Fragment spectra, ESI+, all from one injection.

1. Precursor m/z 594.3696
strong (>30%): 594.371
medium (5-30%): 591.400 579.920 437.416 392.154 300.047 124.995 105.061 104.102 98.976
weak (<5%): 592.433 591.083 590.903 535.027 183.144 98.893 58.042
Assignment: No annotation. RT 646 s.

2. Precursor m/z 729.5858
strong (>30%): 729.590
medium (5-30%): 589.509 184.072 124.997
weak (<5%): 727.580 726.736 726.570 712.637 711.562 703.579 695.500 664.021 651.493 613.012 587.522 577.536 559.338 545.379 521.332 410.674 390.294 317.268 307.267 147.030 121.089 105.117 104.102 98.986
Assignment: Lipid: SM 36:2;O2 (C41H81N2O6P, [M+H]+). RT 559 s.
Fragment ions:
- 124.997 C4HN2O3+
- 147.030 C8H5NO2+•
- 184.072 C5H15NO4P+
- 651.493 C38H70NO5P+•
- 729.590 C41H82N2O6P+ (precursor)

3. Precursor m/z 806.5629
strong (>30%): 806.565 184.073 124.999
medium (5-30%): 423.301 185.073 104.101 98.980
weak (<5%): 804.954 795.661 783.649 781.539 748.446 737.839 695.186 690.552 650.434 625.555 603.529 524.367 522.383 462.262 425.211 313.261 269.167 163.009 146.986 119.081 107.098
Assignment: Level 3: PC 38:6 | C46H80NO8P | [M+H]+. Sum composition; the individual chains are not resolved. RT 676 s.
Fragment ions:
- 124.999 C2H6O4P+
- 184.073 C5H15NO4P+
- 603.529 C39H71O4+
- 690.552 C42H77NO4P+ loss of C4H4O4
- 806.565 C46H81NO8P+ (precursor)

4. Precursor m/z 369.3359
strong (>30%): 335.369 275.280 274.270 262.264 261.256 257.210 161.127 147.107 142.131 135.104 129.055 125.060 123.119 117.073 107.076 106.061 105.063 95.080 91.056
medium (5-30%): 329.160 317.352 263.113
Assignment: Not annotated. RT 681 s.

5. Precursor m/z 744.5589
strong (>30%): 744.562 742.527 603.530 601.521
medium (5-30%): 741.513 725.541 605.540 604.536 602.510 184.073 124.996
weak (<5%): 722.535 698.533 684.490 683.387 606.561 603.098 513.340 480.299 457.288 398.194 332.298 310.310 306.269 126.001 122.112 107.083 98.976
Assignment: Unknown. RT 577 s.

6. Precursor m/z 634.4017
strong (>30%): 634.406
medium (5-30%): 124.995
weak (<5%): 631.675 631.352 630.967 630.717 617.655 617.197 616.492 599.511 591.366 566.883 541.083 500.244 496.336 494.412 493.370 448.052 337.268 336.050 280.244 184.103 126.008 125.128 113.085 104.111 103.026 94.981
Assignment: Unknown. RT 624 s.

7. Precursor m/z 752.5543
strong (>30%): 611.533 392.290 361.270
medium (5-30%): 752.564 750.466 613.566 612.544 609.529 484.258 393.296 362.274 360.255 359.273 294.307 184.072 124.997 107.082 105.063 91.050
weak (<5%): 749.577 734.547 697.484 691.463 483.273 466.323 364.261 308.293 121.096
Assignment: Composition C43H79NO7P+; not identified further. Likely class: Glycerophospholipids. RT 690 s.
Fragment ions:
- 184.072 C5H15NO4P+
- 359.273 C27H35+
- 361.270 C23H37O3+
- 611.533 C41H71O3+ loss of C2H8NO4P
- 612.544 C37H75NO3P+ loss of C6H4O4
- 734.547 C43H77NO6P+ loss of H2O

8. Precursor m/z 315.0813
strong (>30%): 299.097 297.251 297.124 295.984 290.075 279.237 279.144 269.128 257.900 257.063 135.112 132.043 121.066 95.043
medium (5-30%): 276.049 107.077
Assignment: Not annotated. RT 486 s.

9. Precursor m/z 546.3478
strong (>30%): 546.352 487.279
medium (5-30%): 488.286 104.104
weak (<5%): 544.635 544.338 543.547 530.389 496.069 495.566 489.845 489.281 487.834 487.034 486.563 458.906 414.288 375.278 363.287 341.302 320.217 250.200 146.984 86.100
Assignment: [M+Na]+ of LPC 18:0, C26H54NO7P; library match, given at the level the spectrum supports. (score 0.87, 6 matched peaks). RT 657 s.
Fragment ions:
- 146.984 C4H4O4P+
- 341.302 C21H41O3+
- 487.279 C23H45NaO7P+ loss of C3H9N
- 546.352 C26H54NNaO7P+ (precursor)

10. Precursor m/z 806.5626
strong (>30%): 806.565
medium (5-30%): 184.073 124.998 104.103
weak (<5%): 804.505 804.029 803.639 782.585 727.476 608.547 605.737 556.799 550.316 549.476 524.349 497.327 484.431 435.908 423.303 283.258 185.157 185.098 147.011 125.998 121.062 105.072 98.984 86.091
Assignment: phosphatidylcholine; PC 38:6; C46H80NO8P; [M+H]+. Sum composition; the individual chains are not resolved. RT 554 s.
Fragment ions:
- 98.984 H4O4P+
- 423.303 C32H39+
- 806.565 C46H81NO8P+ (precursor)

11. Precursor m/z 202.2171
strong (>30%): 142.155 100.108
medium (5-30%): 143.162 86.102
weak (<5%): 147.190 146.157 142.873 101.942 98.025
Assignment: Unassigned. RT 623 s.

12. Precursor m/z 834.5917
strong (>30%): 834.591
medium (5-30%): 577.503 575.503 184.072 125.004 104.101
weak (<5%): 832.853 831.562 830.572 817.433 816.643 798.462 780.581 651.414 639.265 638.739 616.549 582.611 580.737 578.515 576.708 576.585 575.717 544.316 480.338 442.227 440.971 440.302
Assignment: Lipid: PC 40:6 (C48H84NO8P, [M+H]+). RT 602 s.
Fragment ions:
- 184.072 C5H15NO4P+
- 544.316 C28H49O8P+•
- 780.581 C45H83NO7P+ loss of C3H2O
- 834.591 C48H85NO8P+ (precursor)

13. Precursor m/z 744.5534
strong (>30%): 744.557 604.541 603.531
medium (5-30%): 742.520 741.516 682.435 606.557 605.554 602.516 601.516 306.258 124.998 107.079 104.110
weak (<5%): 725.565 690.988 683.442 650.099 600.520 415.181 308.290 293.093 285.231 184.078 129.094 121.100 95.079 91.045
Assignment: Not annotated. RT 529 s.

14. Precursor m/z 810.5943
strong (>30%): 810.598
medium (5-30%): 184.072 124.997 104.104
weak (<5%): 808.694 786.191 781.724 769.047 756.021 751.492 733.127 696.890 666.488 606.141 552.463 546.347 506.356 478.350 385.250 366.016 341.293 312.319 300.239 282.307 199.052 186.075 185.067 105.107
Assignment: [M+H]+ of PC 38:4, C46H84NO8P (rule-based lipid annotation). Only the total of carbons and double bonds is known. RT 579 s.
Fragment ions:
- 184.072 C5H15NO4P+
- 185.067 C8H11NO4+•
- 478.350 C28H48NO5+
- 506.356 C26H53NO6P+
- 810.598 C46H85NO8P+ (precursor)

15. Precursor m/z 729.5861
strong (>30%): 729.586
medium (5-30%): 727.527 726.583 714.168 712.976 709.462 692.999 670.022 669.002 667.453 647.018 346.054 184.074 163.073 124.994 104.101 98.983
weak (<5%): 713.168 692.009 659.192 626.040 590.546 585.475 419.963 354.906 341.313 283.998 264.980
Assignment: Lipid: SM 36:2;O2 (C41H81N2O6P, [M+H]+). RT 514 s.
Fragment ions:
- 98.983 H4O4P+
- 163.073 C10H11O2+
- 184.074 C12H10NO+
- 341.313 C20H41N2O2+
- 590.546 C38H72NO3+ loss of C3H10NO3P
- 729.586 C41H82N2O6P+ (precursor)

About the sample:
Species: Homo sapiens
MS platform: micrOTOF-Q II
Data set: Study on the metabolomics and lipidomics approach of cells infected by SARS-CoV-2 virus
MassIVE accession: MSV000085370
